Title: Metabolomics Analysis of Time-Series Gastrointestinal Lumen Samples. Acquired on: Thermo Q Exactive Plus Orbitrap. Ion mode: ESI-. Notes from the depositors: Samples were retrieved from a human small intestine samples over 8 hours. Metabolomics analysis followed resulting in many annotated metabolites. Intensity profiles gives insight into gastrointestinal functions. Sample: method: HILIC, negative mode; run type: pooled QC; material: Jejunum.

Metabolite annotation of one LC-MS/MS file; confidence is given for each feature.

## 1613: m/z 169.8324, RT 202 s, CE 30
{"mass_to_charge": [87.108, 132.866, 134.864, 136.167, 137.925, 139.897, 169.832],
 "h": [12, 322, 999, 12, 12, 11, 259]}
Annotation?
No annotation.

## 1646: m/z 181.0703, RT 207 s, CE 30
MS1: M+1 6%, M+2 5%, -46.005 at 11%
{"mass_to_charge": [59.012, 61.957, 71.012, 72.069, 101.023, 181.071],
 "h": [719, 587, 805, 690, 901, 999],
 "label": ["C2H3O2-", "", "C3H3O2-", "", "C4H5O3- (loss of C2H8O3)", "precursor"]}
What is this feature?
Composition C6H13O6-; not identified further. (p = 1.00)

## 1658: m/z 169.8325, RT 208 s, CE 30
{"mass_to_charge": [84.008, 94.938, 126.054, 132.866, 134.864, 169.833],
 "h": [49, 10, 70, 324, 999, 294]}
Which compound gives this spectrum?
Unknown.
